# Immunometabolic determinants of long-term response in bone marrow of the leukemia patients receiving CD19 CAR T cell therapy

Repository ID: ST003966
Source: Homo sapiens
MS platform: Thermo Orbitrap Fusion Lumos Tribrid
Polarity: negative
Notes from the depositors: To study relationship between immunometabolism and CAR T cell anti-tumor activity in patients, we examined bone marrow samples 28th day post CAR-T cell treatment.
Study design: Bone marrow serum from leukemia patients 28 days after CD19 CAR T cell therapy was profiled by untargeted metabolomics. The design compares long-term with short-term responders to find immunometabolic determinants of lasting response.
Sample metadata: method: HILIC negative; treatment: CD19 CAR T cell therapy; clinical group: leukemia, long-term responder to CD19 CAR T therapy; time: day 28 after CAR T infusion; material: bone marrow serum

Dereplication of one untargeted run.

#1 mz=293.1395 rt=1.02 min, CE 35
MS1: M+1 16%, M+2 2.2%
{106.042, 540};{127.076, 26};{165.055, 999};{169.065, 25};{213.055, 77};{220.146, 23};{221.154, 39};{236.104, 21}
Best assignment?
Ion C16H21O5-, likely [M-H]- of C16H22O5; structure open. Likely class: Benzene and substituted derivatives.
Assigned peaks: 106.042 C7H6O-•; 165.055 C9H9O3-; 213.055 C13H9O3- (loss of C3H12O2)

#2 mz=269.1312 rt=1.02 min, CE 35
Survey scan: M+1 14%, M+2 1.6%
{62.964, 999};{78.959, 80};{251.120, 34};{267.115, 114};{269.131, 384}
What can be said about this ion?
Ion C14H22O3P-, likely [M-H]- of C14H23O3P; structure open. Likely class: Benzene and substituted derivatives.
Assigned peaks: 78.959 O3P-; 269.131 precursor
Ranked candidates for C14H23O3P [M-H]-: (2,4-ditert-butylphenyl) dihydrogen phosphite, CC(C)(C)c1ccc(OP(O)O)c(C(C)(C)C)c1, p=6%; 8-phenyloctyl dihydrogen phosphite, OP(O)OCCCCCCCCc1ccccc1, p=5%; not listed, p=89%

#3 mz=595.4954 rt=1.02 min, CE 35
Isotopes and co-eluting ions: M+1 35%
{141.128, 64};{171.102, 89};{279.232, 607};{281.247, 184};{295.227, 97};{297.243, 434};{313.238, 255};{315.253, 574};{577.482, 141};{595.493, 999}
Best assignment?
Composition C36H67O6-; not identified further. Likely class: Fatty Acyls.
Assigned peaks: 141.128 C9H17O-; 171.102 C9H15O3-; 279.232 C18H31O2-; 281.247 C18H33O2-; 295.227 C18H31O3-; 297.243 C18H33O3-; 313.238 C18H33O4-; 315.253 C18H35O4-; 577.482 C36H65O5- (loss of H2O); 595.493 precursor

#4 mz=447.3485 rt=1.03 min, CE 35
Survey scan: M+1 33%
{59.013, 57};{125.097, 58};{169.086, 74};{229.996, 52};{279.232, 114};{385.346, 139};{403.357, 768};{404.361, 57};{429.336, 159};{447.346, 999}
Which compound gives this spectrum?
Composition C28H47O4-; not identified further. Likely class: Fatty Acyls.
Assigned peaks: 59.013 C2H3O2-; 125.097 C8H13O-; 169.086 C9H13O3-; 279.232 C18H31O2-; 385.346 C27H45O- (loss of CH2O3); 403.357 C27H47O2- (loss of CO2); 429.336 C28H45O3- (loss of H2O); 447.346 precursor

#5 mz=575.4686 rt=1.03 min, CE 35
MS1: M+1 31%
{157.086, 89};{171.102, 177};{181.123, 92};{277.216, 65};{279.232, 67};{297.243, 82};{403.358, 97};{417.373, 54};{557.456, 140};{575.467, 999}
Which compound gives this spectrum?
Ion C36H63O5-, likely [M-H]- of C36H64O5; structure open.
Assigned peaks: 157.086 C8H13O3-; 171.102 C9H15O3-; 181.123 C11H17O2-; 277.216 C18H29O2-; 279.232 C18H31O2-; 297.243 C18H33O3-; 417.373 C28H49O2-; 557.456 C36H61O4- (loss of H2O); 575.467 precursor

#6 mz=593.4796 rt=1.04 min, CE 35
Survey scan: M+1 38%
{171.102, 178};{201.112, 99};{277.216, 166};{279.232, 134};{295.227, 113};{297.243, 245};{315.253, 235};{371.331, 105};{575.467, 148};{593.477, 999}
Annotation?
Ion C36H65O6-, likely [M-H]- of C36H66O6; structure open. Likely class: Fatty Acyls.
Assigned peaks: 171.102 C9H15O3-; 201.112 C10H17O4-; 277.216 C18H29O2-; 279.232 C18H31O2-; 295.227 C18H31O3-; 297.243 C18H33O3-; 315.253 C18H35O4-; 371.331 C26H43O-; 575.467 C36H63O5- (loss of H2O); 593.477 precursor

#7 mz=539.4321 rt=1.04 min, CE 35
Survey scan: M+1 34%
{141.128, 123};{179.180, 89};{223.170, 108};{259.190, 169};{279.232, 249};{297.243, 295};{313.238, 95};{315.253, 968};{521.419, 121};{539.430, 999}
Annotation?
Ion C32H59O6-, likely [M-H]- of C32H60O6; structure open.
Assigned peaks: 141.128 C9H17O-; 179.180 C13H23-; 223.170 C14H23O2-; 259.190 C14H27O4-; 279.232 C18H31O2-; 297.243 C18H33O3-; 313.238 C18H33O4-; 315.253 C18H35O4-; 521.419 C32H57O5- (loss of H2O); 539.430 precursor

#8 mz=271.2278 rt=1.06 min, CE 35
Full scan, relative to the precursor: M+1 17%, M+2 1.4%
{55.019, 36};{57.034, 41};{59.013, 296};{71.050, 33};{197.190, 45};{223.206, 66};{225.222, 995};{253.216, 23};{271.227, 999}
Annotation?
Composition C16H31O3-; not identified further. Likely class: Fatty Acyls.
Assigned peaks: 57.034 C3H5O-; 59.013 C2H3O2-; 197.190 C13H25O- (loss of C3H6O2); 223.206 C15H27O- (loss of CH4O2); 225.222 C15H29O- (loss of CH2O2); 271.227 precursor

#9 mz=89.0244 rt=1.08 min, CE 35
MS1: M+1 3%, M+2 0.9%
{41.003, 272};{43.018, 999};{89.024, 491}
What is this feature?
Composition C3H5O3-; not identified further.
Assigned peaks: 41.003 C2HO- (loss of CH4O2); 43.018 C2H3O- (loss of CH2O2); 89.024 precursor

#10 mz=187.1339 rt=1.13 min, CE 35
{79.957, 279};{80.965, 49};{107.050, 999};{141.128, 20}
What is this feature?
Composition C10H19O3-; not identified further.
Assigned peaks: 107.050 C7H7O- (loss of C3H12O2)

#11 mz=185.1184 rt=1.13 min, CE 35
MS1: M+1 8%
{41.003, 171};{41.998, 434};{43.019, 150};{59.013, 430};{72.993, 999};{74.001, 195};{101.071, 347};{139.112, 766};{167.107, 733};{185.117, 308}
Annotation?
Composition C10H17O3-; not identified further.
Assigned peaks: 41.003 C2HO-; 43.019 C2H3O-; 59.013 C2H3O2-; 72.993 C2HO3-; 139.112 C9H15O- (loss of CH2O2); 167.107 C10H15O2- (loss of H2O); 185.117 precursor

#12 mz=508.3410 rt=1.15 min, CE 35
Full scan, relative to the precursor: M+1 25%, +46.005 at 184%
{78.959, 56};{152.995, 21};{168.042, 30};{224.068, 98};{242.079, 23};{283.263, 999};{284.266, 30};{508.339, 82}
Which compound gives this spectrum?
Composition C25H51NO7P-; not identified further. Likely class: Glycerophospholipids.
Assigned peaks: 78.959 O3P-; 224.068 C7H15NO5P-; 283.263 C18H35O2-; 508.339 precursor

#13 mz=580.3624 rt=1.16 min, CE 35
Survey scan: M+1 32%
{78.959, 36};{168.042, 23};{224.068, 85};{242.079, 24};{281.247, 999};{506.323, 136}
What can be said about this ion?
Composition C28H55NO9P-; not identified further. Likely class: Glycerophospholipids.
Assigned peaks: 224.068 C7H15NO5P-; 281.247 C18H33O2-; 506.323 C25H49NO7P- (loss of C3H6O2)

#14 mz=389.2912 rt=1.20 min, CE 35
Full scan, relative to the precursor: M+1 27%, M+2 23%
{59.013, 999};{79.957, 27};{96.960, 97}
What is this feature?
Composition C21H41O6-; not identified further.
Assigned peaks: 59.013 C2H3O2-

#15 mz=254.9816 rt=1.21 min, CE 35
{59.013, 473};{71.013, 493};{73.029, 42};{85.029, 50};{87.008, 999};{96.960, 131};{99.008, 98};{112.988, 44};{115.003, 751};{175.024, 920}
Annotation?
Ion C6H7O9S-, likely [M-H]- of C6H8O9S; structure open.
Assigned peaks: 59.013 C2H3O2-; 71.013 C3H3O2-; 73.029 C3H5O2-; 85.029 C4H5O2-; 87.008 C3H3O3-; 96.960 HO4S-; 99.008 C4H3O3-; 112.988 C4HO4-; 115.003 C4H3O4-; 175.024 C6H7O6- (loss of SO3)
Ranked candidates for C6H8O9S [M-H]-: ascorbic acid 2-sulfate, O=C1OC(C(O)CO)C(O)=C1OS(=O)(=O)O, p=43%; Ascorbic acid 3-sulfate, O=C1OC(C(O)CO)C(OS(=O)(=O)O)=C1O, p=20%; not listed, p=37%

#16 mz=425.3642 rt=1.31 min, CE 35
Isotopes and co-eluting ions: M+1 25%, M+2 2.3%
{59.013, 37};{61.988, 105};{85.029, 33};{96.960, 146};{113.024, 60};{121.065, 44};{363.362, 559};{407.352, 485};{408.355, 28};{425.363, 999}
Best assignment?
Composition C26H49O4-; not identified further. Likely class: Fatty Acyls.
Assigned peaks: 59.013 C2H3O2-; 85.029 C4H5O2-; 113.024 C5H5O3-; 121.065 C8H9O-; 363.362 C25H47O- (loss of CH2O3); 407.352 C26H47O3- (loss of H2O); 425.363 precursor

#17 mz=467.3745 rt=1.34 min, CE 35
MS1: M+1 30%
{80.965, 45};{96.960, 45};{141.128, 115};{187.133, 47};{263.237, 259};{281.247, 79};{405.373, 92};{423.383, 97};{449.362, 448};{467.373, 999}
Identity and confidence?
Ion C28H51O5-, likely [M-H]- of C28H52O5; structure open.
Assigned peaks: 141.128 C9H17O-; 187.133 C10H19O3-; 263.237 C18H31O-; 281.247 C18H33O2-; 405.373 C27H49O2- (loss of CH2O3); 423.383 C27H51O3- (loss of CO2); 449.362 C28H49O4- (loss of H2O); 467.373 precursor

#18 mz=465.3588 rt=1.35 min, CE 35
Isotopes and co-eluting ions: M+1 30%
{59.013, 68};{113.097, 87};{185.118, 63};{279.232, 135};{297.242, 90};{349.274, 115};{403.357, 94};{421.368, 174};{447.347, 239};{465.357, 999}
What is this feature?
Composition C28H49O5-; not identified further.
Assigned peaks: 59.013 C2H3O2-; 113.097 C7H13O-; 185.118 C10H17O3-; 279.232 C18H31O2-; 297.242 C18H33O3-; 349.274 C22H37O3-; 403.357 C27H47O2- (loss of CH2O3); 421.368 C27H49O3- (loss of CO2); 447.347 C28H47O4- (loss of H2O); 465.357 precursor

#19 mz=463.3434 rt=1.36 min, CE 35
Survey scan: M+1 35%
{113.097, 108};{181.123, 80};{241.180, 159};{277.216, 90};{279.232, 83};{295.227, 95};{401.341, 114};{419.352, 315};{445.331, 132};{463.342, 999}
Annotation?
Ion C28H47O5-, likely [M-H]- of C28H48O5; structure open.
Assigned peaks: 113.097 C7H13O-; 181.123 C11H17O2-; 241.180 C14H25O3-; 277.216 C18H29O2-; 279.232 C18H31O2-; 295.227 C18H31O3-; 401.341 C27H45O2- (loss of CH2O3); 419.352 C27H47O3- (loss of CO2); 445.331 C28H45O4- (loss of H2O); 463.342 precursor

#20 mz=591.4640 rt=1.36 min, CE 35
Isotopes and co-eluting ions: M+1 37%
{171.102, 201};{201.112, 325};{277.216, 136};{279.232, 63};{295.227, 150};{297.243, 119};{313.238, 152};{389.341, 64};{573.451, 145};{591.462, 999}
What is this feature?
Composition C36H63O6-; not identified further. Likely class: Fatty Acyls.
Assigned peaks: 171.102 C9H15O3-; 201.112 C10H17O4-; 277.216 C18H29O2-; 279.232 C18H31O2-; 295.227 C18H31O3-; 297.243 C18H33O3-; 313.238 C18H33O4-; 389.341 C26H45O2-; 573.451 C36H61O5- (loss of H2O); 591.462 precursor
